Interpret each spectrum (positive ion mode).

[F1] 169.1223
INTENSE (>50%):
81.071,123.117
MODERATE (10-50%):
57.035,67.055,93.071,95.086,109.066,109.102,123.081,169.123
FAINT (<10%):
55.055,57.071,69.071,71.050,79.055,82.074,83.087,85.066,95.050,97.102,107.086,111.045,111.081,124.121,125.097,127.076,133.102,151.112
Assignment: Composition C10H17O2+; not identified further. Retention 10.2 min.
Peak assignments: 55.055: C4H7+ (C6H10O2 lost); 57.035: C3H5O+ (C7H12O lost); 57.071: C4H9+ (C6H8O2 lost); 67.055: C5H7+ (C5H10O2 lost); 69.071: C5H9+ (C5H8O2 lost); 71.050: C4H7O+ (C6H10O lost); 79.055: C6H7+ (C4H10O2 lost); 81.071: C6H9+ (C4H8O2 lost); 83.087: C6H11+ (C4H6O2 lost); 85.066: C5H9O+ (C5H8O lost); 93.071: C7H9+ (C3H8O2 lost); 95.050: C6H7O+ (C4H10O lost); 95.086: C7H11+ (C3H6O2 lost); 97.102: C7H13+ (C3H4O2 lost); 107.086: C8H11+ (C2H6O2 lost); 109.066: C7H9O+ (C3H8O lost); 109.102: C8H13+ (C2H4O2 lost); 111.045: C6H7O2+ (C4H10 lost); 111.081: C7H11O+ (C3H6O lost); 123.117: C9H15+ (CH2O2 lost); 125.097: C8H13O+ (C2H4O lost); 127.076: C7H11O2+ (C3H6 lost); 151.112: C10H15O+ (H2O lost); 169.123: C10H17O2+ precursor

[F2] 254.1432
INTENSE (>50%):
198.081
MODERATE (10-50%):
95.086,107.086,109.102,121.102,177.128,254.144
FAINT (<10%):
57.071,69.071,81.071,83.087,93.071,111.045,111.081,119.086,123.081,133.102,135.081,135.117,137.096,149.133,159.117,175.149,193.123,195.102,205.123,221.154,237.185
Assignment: Best structure, with high confidence: Irgarol, CSc1nc(NC2CC2)nc(NC(C)(C)C)n1 (C11H19N5S, [M+H]+). Likely class: Triazines. Retention 10.2 min.
Candidates for C11H19N5S [M+H]+, with the chance of each: 100% Irgarol, CSc1nc(NC2CC2)nc(NC(C)(C)C)n1; 0% none of these
Peak assignments: 57.071: C4H9+ (C7H11N5S lost); 69.071: C5H9+ (C6H11N5S lost); 81.071: C6H9+ (C5H11N5S lost); 83.087: C6H11+ (C5H9N5S lost); 93.071: C7H9+ (C4H11N5S lost); 95.086: C7H11+ (C4H9N5S lost); 107.086: C8H11+ (C3H9N5S lost); 109.102: C8H13+ (C3H7N5S lost); 177.128: C10H15N3+•; 198.081: C7H12N5S+ (C4H8 lost); 254.144: C11H20N5S+ precursor

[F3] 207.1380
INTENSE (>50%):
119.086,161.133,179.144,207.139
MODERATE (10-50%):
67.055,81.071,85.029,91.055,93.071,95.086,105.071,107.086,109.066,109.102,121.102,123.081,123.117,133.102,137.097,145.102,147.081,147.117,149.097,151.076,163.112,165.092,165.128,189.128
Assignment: Composition C13H19O2+; not identified further. Retention 10.2 min.
Peak assignments: 67.055: C5H7+ (C8H12O2 lost); 81.071: C6H9+ (C7H10O2 lost); 85.029: C4H5O2+ (C9H14 lost); 91.055: C7H7+ (C6H12O2 lost); 93.071: C7H9+ (C6H10O2 lost); 95.086: C7H11+ (C6H8O2 lost); 105.071: C8H9+ (C5H10O2 lost); 107.086: C8H11+ (C5H8O2 lost); 109.066: C7H9O+ (C6H10O lost); 109.102: C8H13+ (C5H6O2 lost); 119.086: C9H11+ (C4H8O2 lost); 123.117: C9H15+ (C4H4O2 lost); 137.097: C9H13O+ (C4H6O lost); 147.081: C10H11O+ (C3H8O lost); 147.117: C11H15+ (C2H4O2 lost); 149.097: C10H13O+ (C3H6O lost); 151.076: C9H11O2+ (C4H8 lost); 161.133: C12H17+ (CH2O2 lost); 163.112: C11H15O+ (C2H4O lost); 165.092: C10H13O2+ (C3H6 lost); 165.128: C11H17O+ (C2H2O lost); 179.144: C12H19O+ (CO lost); 189.128: C13H17O+ (H2O lost); 207.139: C13H19O2+ precursor

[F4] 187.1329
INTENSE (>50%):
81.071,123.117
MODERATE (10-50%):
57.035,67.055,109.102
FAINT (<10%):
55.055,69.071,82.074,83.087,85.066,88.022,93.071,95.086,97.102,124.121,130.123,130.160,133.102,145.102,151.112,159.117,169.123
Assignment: Ion C10H19O3+, likely [M+H]+ of C10H18O3; structure open. Retention 10.2 min.
Peak assignments: 57.035: C3H5O+ (C7H14O2 lost); 67.055: C5H7+ (C5H12O3 lost); 81.071: C6H9+ (C4H10O3 lost); 83.087: C6H11+ (C4H8O3 lost); 85.066: C5H9O+ (C5H10O2 lost); 95.086: C7H11+ (C3H8O3 lost); 109.102: C8H13+ (C2H6O3 lost); 123.117: C9H15+ (CH2O2 + H2O lost); 151.112: C10H15O+ (2 H2O lost)

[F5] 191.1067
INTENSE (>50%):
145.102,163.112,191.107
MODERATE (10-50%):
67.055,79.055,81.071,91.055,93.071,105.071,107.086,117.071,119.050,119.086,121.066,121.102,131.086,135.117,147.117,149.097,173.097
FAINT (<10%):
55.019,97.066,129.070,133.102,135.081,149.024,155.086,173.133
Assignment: Composition C12H15O2+; not identified further. Retention 10.3 min.
Peak assignments: 55.019: C3H3O+ (C9H12O lost); 67.055: C5H7+ (C7H8O2 lost); 79.055: C6H7+ (C6H8O2 lost); 81.071: C6H9+ (C6H6O2 lost); 91.055: C7H7+ (C5H8O2 lost); 93.071: C7H9+ (C5H6O2 lost); 97.066: C6H9O+ (C6H6O lost); 105.071: C8H9+ (C4H6O2 lost); 107.086: C8H11+ (C4H4O2 lost); 117.071: C9H9+ (C3H6O2 lost); 119.050: C8H7O+ (C4H8O lost); 119.086: C9H11+ (C3H4O2 lost); 121.066: C8H9O+ (C4H6O lost); 129.070: C10H9+ (C2H6O2 lost); 131.086: C10H11+ (C2H4O2 lost); 135.117: C10H15+ (C2O2 lost); 147.117: C11H15+ (CO2 lost); 149.097: C10H13O+ (C2H2O lost); 155.086: C12H11+ (2 H2O lost); 163.112: C11H15O+ (CO lost); 173.097: C12H13O+ (H2O lost); 191.107: C12H15O2+ precursor

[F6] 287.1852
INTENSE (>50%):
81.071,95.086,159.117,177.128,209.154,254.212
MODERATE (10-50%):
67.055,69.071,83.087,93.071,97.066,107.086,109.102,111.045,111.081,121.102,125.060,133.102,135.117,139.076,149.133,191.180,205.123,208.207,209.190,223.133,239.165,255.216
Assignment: Ion C15H27O5+, likely [M+H]+ of C15H26O5; structure open. Retention 10.3 min.
Peak assignments: 67.055: C5H7+; 69.071: C5H9+; 81.071: C6H9+; 83.087: C6H11+; 93.071: C7H9+ (C8H18O5 lost); 95.086: C7H11+ (C8H16O5 lost); 97.066: C6H9O+ (C9H18O4 lost); 107.086: C8H11+ (C7H16O5 lost); 109.102: C8H13+ (C7H14O5 lost); 111.045: C6H7O2+ (C9H20O3 lost); 111.081: C7H11O+ (C8H16O4 lost); 125.060: C7H9O2+ (C8H18O3 lost); 135.117: C10H15+ (C5H12O5 lost); 139.076: C8H11O2+ (C7H16O3 lost); 149.133: C11H17+ (C4H10O5 lost); 159.117: C12H15+ (C3H12O5 lost); 177.128: C12H17O+ (C3H10O4 lost); 191.180: C14H23+ (CH4O5 lost); 205.123: C13H17O2+ (C2H10O3 lost); 209.154: C13H21O2+ (C2H6O3 lost)

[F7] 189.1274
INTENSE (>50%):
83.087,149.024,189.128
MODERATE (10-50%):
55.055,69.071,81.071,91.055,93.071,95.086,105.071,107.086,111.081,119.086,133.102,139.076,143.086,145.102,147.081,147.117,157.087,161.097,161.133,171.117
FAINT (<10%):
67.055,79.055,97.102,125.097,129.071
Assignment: Composition C13H17O+; not identified further. Retention 10.3 min.
Peak assignments: 55.055: C4H7+ (C9H10O lost); 67.055: C5H7+ (C8H10O lost); 69.071: C5H9+ (C8H8O lost); 79.055: C6H7+ (C7H10O lost); 81.071: C6H9+ (C7H8O lost); 83.087: C6H11+ (C7H6O lost); 91.055: C7H7+ (C6H10O lost); 93.071: C7H9+ (C6H8O lost); 95.086: C7H11+ (C6H6O lost); 97.102: C7H13+ (C6H4O lost); 105.071: C8H9+ (C5H8O lost); 107.086: C8H11+ (C5H6O lost); 111.081: C7H11O+ (C6H6 lost); 119.086: C9H11+ (C4H6O lost); 125.097: C8H13O+ (C5H4 lost); 129.071: C10H9+ (C3H8O lost); 143.086: C11H11+ (C2H6O lost); 147.081: C10H11O+ (C3H6 lost); 147.117: C11H15+ (C2H2O lost); 161.097: C11H13O+ (C2H4 lost); 161.133: C12H17+ (CO lost); 171.117: C13H15+ (H2O lost); 189.128: C13H17O+ precursor

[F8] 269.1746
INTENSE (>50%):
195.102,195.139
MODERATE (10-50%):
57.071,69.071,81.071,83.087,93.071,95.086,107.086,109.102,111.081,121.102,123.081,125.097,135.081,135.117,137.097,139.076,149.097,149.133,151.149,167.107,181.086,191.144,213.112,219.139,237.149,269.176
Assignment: Ion C15H25O4+, likely [M+H]+ of C15H24O4; structure open. Retention 10.4 min.
Peak assignments: 57.071: C4H9+; 69.071: C5H9+; 81.071: C6H9+ (C9H16O4 lost); 83.087: C6H11+ (C9H14O4 lost); 93.071: C7H9+ (C8H16O4 lost); 95.086: C7H11+ (C8H14O4 lost); 107.086: C8H11+ (C7H14O4 lost); 109.102: C8H13+ (C7H12O4 lost); 111.081: C7H11O+ (C8H14O3 lost); 125.097: C8H13O+ (C7H12O3 lost); 135.117: C10H15+ (C5H10O4 lost); 137.097: C9H13O+ (C6H12O3 lost); 139.076: C8H11O2+ (C7H14O2 lost); 149.097: C10H13O+ (C5H12O3 lost); 149.133: C11H17+ (C4H8O4 lost); 151.149: C11H19+ (C4H6O4 lost); 167.107: C10H15O2+ (C5H10O2 lost); 181.086: C10H13O3+ (C5H12O lost); 191.144: C13H19O+ (C2H6O3 lost); 195.102: C11H15O3+ (C4H10O lost); 195.139: C12H19O2+ (C3H6O2 lost); 219.139: C14H19O2+ (CH6O2 lost); 269.176: C15H25O4+ precursor

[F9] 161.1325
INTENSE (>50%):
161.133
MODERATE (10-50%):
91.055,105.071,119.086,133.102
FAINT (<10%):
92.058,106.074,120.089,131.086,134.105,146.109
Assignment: Composition C12H17+; not identified further. Retention 10.4 min.
Candidates for C12H18O [M+H-H2O]+, with the chance of each: 6% CC1(C)C2CC=C(C3(O)CC3)C1C2; 6% 2-ethenyl-6-ethylidenebicyclo[2.2.2]octan-2-ol, C=CC1(O)CC2CCC1C(=CC)C2; 88% none of these
Peak assignments: 91.055: C7H7+ (C5H10 lost); 105.071: C8H9+ (C4H8 lost); 119.086: C9H11+ (C3H6 lost); 161.133: C12H17+ precursor

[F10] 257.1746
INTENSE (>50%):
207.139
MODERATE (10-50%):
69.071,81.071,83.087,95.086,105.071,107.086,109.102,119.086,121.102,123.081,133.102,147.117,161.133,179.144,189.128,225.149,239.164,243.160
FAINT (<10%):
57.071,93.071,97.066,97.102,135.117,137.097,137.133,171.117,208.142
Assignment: Ion C14H25O4+, likely [M+H]+ of C14H24O4; structure open. Retention 10.4 min.
Peak assignments: 57.071: C4H9+; 69.071: C5H9+ (C9H16O4 lost); 81.071: C6H9+ (C8H16O4 lost); 83.087: C6H11+ (C8H14O4 lost); 93.071: C7H9+ (C7H16O4 lost); 95.086: C7H11+ (C7H14O4 lost); 97.066: C6H9O+ (C8H16O3 lost); 97.102: C7H13+ (C7H12O4 lost); 105.071: C8H9+ (C6H16O4 lost); 107.086: C8H11+ (C6H14O4 lost); 109.102: C8H13+ (C6H12O4 lost); 119.086: C9H11+ (C5H14O4 lost); 135.117: C10H15+ (C4H10O4 lost); 137.097: C9H13O+ (C5H12O3 lost); 137.133: C10H17+ (C4H8O4 lost); 147.117: C11H15+ (C3H10O4 lost); 161.133: C12H17+ (C2H8O4 lost); 171.117: C13H15+ (CH10O4 lost); 179.144: C12H19O+ (C2H6O3 lost); 189.128: C13H17O+ (CH8O3 lost); 207.139: C13H19O2+ (CH6O2 lost); 225.149: C13H21O3+ (CH4O lost)

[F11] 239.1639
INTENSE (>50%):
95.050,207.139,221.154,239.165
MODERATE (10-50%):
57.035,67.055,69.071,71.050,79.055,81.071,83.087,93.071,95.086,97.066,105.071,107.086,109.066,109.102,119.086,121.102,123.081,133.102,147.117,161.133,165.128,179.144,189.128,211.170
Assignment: Composition C14H23O3+; not identified further. Retention 10.4 min.
Peak assignments: 57.035: C3H5O+ (C11H18O2 lost); 67.055: C5H7+ (C9H16O3 lost); 69.071: C5H9+ (C9H14O3 lost); 71.050: C4H7O+ (C10H16O2 lost); 79.055: C6H7+ (C8H16O3 lost); 81.071: C6H9+ (C8H14O3 lost); 83.087: C6H11+ (C8H12O3 lost); 93.071: C7H9+ (C7H14O3 lost); 95.050: C6H7O+ (C8H16O2 lost); 95.086: C7H11+ (C7H12O3 lost); 97.066: C6H9O+ (C8H14O2 lost); 105.071: C8H9+ (C6H14O3 lost); 107.086: C8H11+ (C6H12O3 lost); 109.066: C7H9O+ (C7H14O2 lost); 109.102: C8H13+ (C6H10O3 lost); 119.086: C9H11+ (C5H12O3 lost); 147.117: C11H15+ (C3H8O3 lost); 161.133: C12H17+ (C2H6O3 lost); 165.128: C11H17O+ (C3H6O2 lost); 179.144: C12H19O+ (C2H4O2 lost); 189.128: C13H17O+ (CH6O2 lost); 207.139: C13H19O2+ (CH4O lost); 211.170: C13H23O2+ (CO lost); 239.165: C14H23O3+ precursor

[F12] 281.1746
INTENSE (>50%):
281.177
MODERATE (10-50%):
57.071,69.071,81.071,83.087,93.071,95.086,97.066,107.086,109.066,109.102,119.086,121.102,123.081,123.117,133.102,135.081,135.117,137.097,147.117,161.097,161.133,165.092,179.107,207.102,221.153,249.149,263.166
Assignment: Composition C16H25O4+; not identified further. Retention 10.4 min.
Peak assignments: 57.071: C4H9+; 69.071: C5H9+; 81.071: C6H9+; 83.087: C6H11+ (C10H14O4 lost); 93.071: C7H9+ (C9H16O4 lost); 95.086: C7H11+ (C9H14O4 lost); 97.066: C6H9O+ (C10H16O3 lost); 107.086: C8H11+ (C8H14O4 lost); 109.066: C7H9O+ (C9H16O3 lost); 109.102: C8H13+ (C8H12O4 lost); 119.086: C9H11+ (C7H14O4 lost); 123.117: C9H15+ (C7H10O4 lost); 135.117: C10H15+ (C6H10O4 lost); 137.097: C9H13O+ (C7H12O3 lost); 147.117: C11H15+ (C5H10O4 lost); 161.097: C11H13O+ (C5H12O3 lost); 161.133: C12H17+ (C4H8O4 lost); 165.092: C10H13O2+ (C6H12O2 lost); 179.107: C11H15O2+ (C5H10O2 lost); 249.149: C15H21O3+ (CH4O lost); 263.166: C16H23O3+ (H2O lost); 281.177: C16H25O4+ precursor

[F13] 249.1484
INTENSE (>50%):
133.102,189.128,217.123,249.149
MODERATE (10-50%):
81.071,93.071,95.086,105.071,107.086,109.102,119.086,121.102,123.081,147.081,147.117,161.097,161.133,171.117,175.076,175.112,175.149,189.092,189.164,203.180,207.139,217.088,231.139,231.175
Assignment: Composition C15H21O3+; not identified further. Retention 10.5 min.
Peak assignments: 81.071: C6H9+ (C9H12O3 lost); 93.071: C7H9+ (C8H12O3 lost); 95.086: C7H11+ (C8H10O3 lost); 105.071: C8H9+ (C7H12O3 lost); 107.086: C8H11+ (C7H10O3 lost); 109.102: C8H13+ (C7H8O3 lost); 119.086: C9H11+ (C6H10O3 lost); 147.081: C10H11O+ (C5H10O2 lost); 147.117: C11H15+ (C4H6O3 lost); 161.097: C11H13O+ (C4H8O2 lost); 161.133: C12H17+ (C3H4O3 lost); 171.117: C13H15+ (C2H6O3 lost); 175.076: C11H11O2+ (C4H10O lost); 175.112: C12H15O+ (C3H6O2 lost); 175.149: C13H19+ (C2H2O3 lost); 189.092: C12H13O2+ (C3H8O lost); 189.128: C13H17O+ (C2H4O2 lost); 207.139: C13H19O2+ (C2H2O lost); 217.123: C14H17O2+ (CH4O lost); 249.149: C15H21O3+ precursor

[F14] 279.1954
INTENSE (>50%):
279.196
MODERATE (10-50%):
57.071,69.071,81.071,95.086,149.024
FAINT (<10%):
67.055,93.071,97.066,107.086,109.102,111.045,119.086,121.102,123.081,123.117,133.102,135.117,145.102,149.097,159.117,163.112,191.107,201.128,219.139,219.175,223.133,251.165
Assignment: Composition C17H27O3+; not identified further. Retention 10.5 min.
Peak assignments: 57.071: C4H9+; 67.055: C5H7+; 69.071: C5H9+; 81.071: C6H9+ (C11H18O3 lost); 93.071: C7H9+ (C10H18O3 lost); 95.086: C7H11+ (C10H16O3 lost); 97.066: C6H9O+ (C11H18O2 lost); 107.086: C8H11+ (C9H16O3 lost); 109.102: C8H13+ (C9H14O3 lost); 111.045: C6H7O2+ (C11H20O lost); 119.086: C9H11+ (C8H16O3 lost); 123.117: C9H15+ (C8H12O3 lost); 135.117: C10H15+ (C7H12O3 lost); 149.097: C10H13O+ (C7H14O2 lost); 159.117: C12H15+ (C5H12O3 lost); 163.112: C11H15O+ (C6H12O2 lost); 191.107: C12H15O2+ (C5H12O lost); 201.128: C14H17O+ (C3H10O2 lost); 219.139: C14H19O2+ (C3H8O lost); 223.133: C13H19O3+ (C4H8 lost); 251.165: C15H23O3+ (C2H4 lost); 279.196: C17H27O3+ precursor

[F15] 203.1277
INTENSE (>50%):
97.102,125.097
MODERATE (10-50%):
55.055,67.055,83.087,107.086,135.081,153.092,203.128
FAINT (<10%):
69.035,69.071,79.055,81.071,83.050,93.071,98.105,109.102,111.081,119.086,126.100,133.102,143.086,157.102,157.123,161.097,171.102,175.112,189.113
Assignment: Composition C10H19O4+; not identified further. Possibly formed in the source. Retention 10.5 min.
Peak assignments: 55.055: C4H7+ (C6H12O4 lost); 67.055: C5H7+ (C5H12O4 lost); 69.035: C4H5O+ (C6H14O3 lost); 69.071: C5H9+ (C5H10O4 lost); 79.055: C6H7+ (C4H12O4 lost); 81.071: C6H9+ (C4H10O4 lost); 83.087: C6H11+ (C4H8O4 lost); 93.071: C7H9+ (C3H10O4 lost); 97.102: C7H13+ (C3H6O4 lost); 107.086: C8H11+ (C2H8O4 lost); 111.081: C7H11O+ (C3H8O3 lost); 125.097: C8H13O+ (C2H6O3 lost); 153.092: C9H13O2+ (CH6O2 lost); 157.123: C9H17O2+ (CH2O2 lost); 189.113: C9H17O4+ (CH2 lost); 203.128: C10H19O4+ precursor

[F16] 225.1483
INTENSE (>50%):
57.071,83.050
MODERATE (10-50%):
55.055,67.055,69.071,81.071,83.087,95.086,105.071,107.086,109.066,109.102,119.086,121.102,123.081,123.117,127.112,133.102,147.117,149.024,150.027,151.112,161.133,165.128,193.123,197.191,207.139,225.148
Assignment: Composition C13H21O3+; not identified further. Retention 10.5 min.
Peak assignments: 55.055: C4H7+ (C9H14O3 lost); 57.071: C4H9+ (C9H12O3 lost); 67.055: C5H7+ (C8H14O3 lost); 69.071: C5H9+ (C8H12O3 lost); 81.071: C6H9+ (C7H12O3 lost); 83.050: C5H7O+ (C8H14O2 lost); 83.087: C6H11+ (C7H10O3 lost); 95.086: C7H11+ (C6H10O3 lost); 105.071: C8H9+ (C5H12O3 lost); 107.086: C8H11+ (C5H10O3 lost); 109.066: C7H9O+ (C6H12O2 lost); 109.102: C8H13+ (C5H8O3 lost); 119.086: C9H11+ (C4H10O3 lost); 123.117: C9H15+ (C4H6O3 lost); 127.112: C8H15O+ (C5H6O2 lost); 147.117: C11H15+ (C2H6O3 lost); 151.112: C10H15O+ (C3H6O2 lost); 161.133: C12H17+ (CH2O2 + H2O lost); 165.128: C11H17O+ (C2H4O2 lost); 193.123: C12H17O2+ (CH4O lost); 207.139: C13H19O2+ (H2O lost); 225.148: C13H21O3+ precursor

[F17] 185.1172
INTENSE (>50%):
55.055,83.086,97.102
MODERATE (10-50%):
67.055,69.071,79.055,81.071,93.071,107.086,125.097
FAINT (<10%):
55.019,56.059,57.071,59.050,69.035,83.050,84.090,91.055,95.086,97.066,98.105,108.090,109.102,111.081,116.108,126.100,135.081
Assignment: Composition C10H17O3+; not identified further. Retention 10.5 min.
Peak assignments: 55.019: C3H3O+ (C7H14O2 lost); 55.055: C4H7+ (C6H10O3 lost); 57.071: C4H9+ (C6H8O3 lost); 67.055: C5H7+ (C5H10O3 lost); 69.035: C4H5O+ (C6H12O2 lost); 69.071: C5H9+ (C5H8O3 lost); 79.055: C6H7+ (C4H10O3 lost); 81.071: C6H9+ (C4H8O3 lost); 83.050: C5H7O+ (C5H10O2 lost); 83.086: C6H11+ (C4H6O3 lost); 93.071: C7H9+ (C3H8O3 lost); 95.086: C7H11+ (C3H6O3 lost); 97.066: C6H9O+ (C4H8O2 lost); 97.102: C7H13+ (C3H4O3 lost); 107.086: C8H11+ (C2H6O3 lost); 111.081: C7H11O+ (C3H6O2 lost); 125.097: C8H13O+ (C2H4O2 lost)

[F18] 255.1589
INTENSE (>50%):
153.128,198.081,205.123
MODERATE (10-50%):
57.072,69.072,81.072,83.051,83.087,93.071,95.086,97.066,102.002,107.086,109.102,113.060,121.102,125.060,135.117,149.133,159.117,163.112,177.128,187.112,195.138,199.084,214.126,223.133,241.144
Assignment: Composition C14H23O4+; not identified further. Retention 10.6 min.
Peak assignments: 93.071: C7H9+ (C7H14O4 lost); 95.086: C7H11+ (C7H12O4 lost); 97.066: C6H9O+ (C8H14O3 lost); 107.086: C8H11+ (C6H12O4 lost); 109.102: C8H13+ (C6H10O4 lost); 113.060: C6H9O2+ (C8H14O2 lost); 125.060: C7H9O2+ (C7H14O2 lost); 135.117: C10H15+ (C4H8O4 lost); 149.133: C11H17+ (C3H6O4 lost); 153.128: C10H17O+ (C4H6O3 lost); 159.117: C12H15+ (C2H8O4 lost); 163.112: C11H15O+ (C3H8O3 lost); 177.128: C12H17O+ (C2H6O3 lost); 187.112: C13H15O+ (CH8O3 lost); 195.138: C12H19O2+ (C2H4O2 lost); 205.123: C13H17O2+ (CH6O2 lost)

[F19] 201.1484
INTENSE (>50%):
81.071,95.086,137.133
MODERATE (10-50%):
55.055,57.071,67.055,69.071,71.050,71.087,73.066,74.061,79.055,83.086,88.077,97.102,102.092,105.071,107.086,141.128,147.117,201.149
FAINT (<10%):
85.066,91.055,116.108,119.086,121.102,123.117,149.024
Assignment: Ion C11H21O3+, likely [M+H]+ of C11H20O3; structure open. Retention 10.6 min.
Peak assignments: 55.055: C4H7+ (C7H14O3 lost); 57.071: C4H9+ (C7H12O3 lost); 67.055: C5H7+ (C6H14O3 lost); 69.071: C5H9+ (C6H12O3 lost); 71.050: C4H7O+ (C7H14O2 lost); 71.087: C5H11+ (C6H10O3 lost); 73.066: C4H9O+ (C7H12O2 lost); 79.055: C6H7+ (C5H14O3 lost); 81.071: C6H9+ (C5H12O3 lost); 83.086: C6H11+ (C5H10O3 lost); 85.066: C5H9O+ (C6H12O2 lost); 91.055: C7H7+ (C4H14O3 lost); 95.086: C7H11+ (C4H10O3 lost); 97.102: C7H13+ (C4H8O3 lost); 105.071: C8H9+ (C3H12O3 lost); 107.086: C8H11+ (C3H10O3 lost); 119.086: C9H11+ (C2H10O3 lost); 123.117: C9H15+ (C2H6O3 lost); 137.133: C10H17+ (CH2O2 + H2O lost); 141.128: C9H17O+ (C2H4O2 lost); 147.117: C11H15+ (3 H2O lost); 201.149: C11H21O3+ precursor

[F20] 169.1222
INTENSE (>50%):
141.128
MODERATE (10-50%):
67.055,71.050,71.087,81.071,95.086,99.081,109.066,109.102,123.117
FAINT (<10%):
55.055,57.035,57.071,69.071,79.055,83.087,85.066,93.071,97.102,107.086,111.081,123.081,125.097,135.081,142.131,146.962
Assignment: Composition C10H17O2+; not identified further. Retention 10.6 min.
Peak assignments: 55.055: C4H7+ (C6H10O2 lost); 57.071: C4H9+ (C6H8O2 lost); 67.055: C5H7+ (C5H10O2 lost); 69.071: C5H9+ (C5H8O2 lost); 71.050: C4H7O+ (C6H10O lost); 71.087: C5H11+ (C5H6O2 lost); 79.055: C6H7+ (C4H10O2 lost); 81.071: C6H9+ (C4H8O2 lost); 83.087: C6H11+ (C4H6O2 lost); 85.066: C5H9O+ (C5H8O lost); 93.071: C7H9+ (C3H8O2 lost); 95.086: C7H11+ (C3H6O2 lost); 97.102: C7H13+ (C3H4O2 lost); 99.081: C6H11O+ (C4H6O lost); 107.086: C8H11+ (C2H6O2 lost); 109.066: C7H9O+ (C3H8O lost); 109.102: C8H13+ (C2H4O2 lost); 123.117: C9H15+ (CH2O2 lost); 125.097: C8H13O+ (C2H4O lost); 141.128: C9H17O+ (CO lost)

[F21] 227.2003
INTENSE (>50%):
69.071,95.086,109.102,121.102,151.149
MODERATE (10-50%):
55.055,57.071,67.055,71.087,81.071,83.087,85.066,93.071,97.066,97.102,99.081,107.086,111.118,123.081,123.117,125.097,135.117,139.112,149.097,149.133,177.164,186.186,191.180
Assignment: Ion C14H27O2+, likely [M+H]+ of C14H26O2; structure open. Retention 10.6 min.
Peak assignments: 55.055: C4H7+ (C10H20O2 lost); 57.071: C4H9+ (C10H18O2 lost); 67.055: C5H7+ (C9H20O2 lost); 69.071: C5H9+ (C9H18O2 lost); 71.087: C5H11+ (C9H16O2 lost); 81.071: C6H9+ (C8H18O2 lost); 83.087: C6H11+ (C8H16O2 lost); 85.066: C5H9O+ (C9H18O lost); 93.071: C7H9+ (C7H18O2 lost); 95.086: C7H11+ (C7H16O2 lost); 97.066: C6H9O+ (C8H18O lost); 97.102: C7H13+ (C7H14O2 lost); 99.081: C6H11O+ (C8H16O lost); 107.086: C8H11+ (C6H16O2 lost); 109.102: C8H13+ (C6H14O2 lost); 111.118: C8H15+ (C6H12O2 lost); 123.117: C9H15+ (C5H12O2 lost); 125.097: C8H13O+ (C6H14O lost); 139.112: C9H15O+ (C5H12O lost); 149.133: C11H17+ (C3H10O2 lost); 151.149: C11H19+ (C3H8O2 lost); 177.164: C13H21+ (CH6O2 lost); 191.180: C14H23+ (2 H2O lost)

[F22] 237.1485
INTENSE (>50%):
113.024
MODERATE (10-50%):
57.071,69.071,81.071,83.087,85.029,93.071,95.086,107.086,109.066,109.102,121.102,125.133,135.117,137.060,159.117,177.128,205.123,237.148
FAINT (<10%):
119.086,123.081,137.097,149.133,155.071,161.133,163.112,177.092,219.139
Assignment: Composition C14H21O3+; not identified further. Retention 10.6 min.
Peak assignments: 57.071: C4H9+ (C10H12O3 lost); 69.071: C5H9+ (C9H12O3 lost); 81.071: C6H9+ (C8H12O3 lost); 83.087: C6H11+ (C8H10O3 lost); 85.029: C4H5O2+ (C10H16O lost); 93.071: C7H9+ (C7H12O3 lost); 95.086: C7H11+ (C7H10O3 lost); 107.086: C8H11+ (C6H10O3 lost); 109.066: C7H9O+ (C7H12O2 lost); 109.102: C8H13+ (C6H8O3 lost); 113.024: C5H5O3+ (C9H16 lost); 119.086: C9H11+ (C5H10O3 lost); 125.133: C9H17+ (C5H4O3 lost); 135.117: C10H15+ (C4H6O3 lost); 137.060: C8H9O2+ (C6H12O lost); 137.097: C9H13O+ (C5H8O2 lost); 149.133: C11H17+ (C3H4O3 lost); 155.071: C8H11O3+ (C6H10 lost); 159.117: C12H15+ (C2H6O3 lost); 161.133: C12H17+ (C2H4O3 lost); 163.112: C11H15O+ (C3H6O2 lost); 177.092: C11H13O2+ (C3H8O lost); 177.128: C12H17O+ (C2H4O2 lost); 205.123: C13H17O2+ (CH4O lost); 219.139: C14H19O2+ (H2O lost); 237.148: C14H21O3+ precursor

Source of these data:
Source given for the study: environmental samples
Material: algae extract 5% in marine DOM
Method: laboratory 12
Extract: PPL solid-phase extraction
Data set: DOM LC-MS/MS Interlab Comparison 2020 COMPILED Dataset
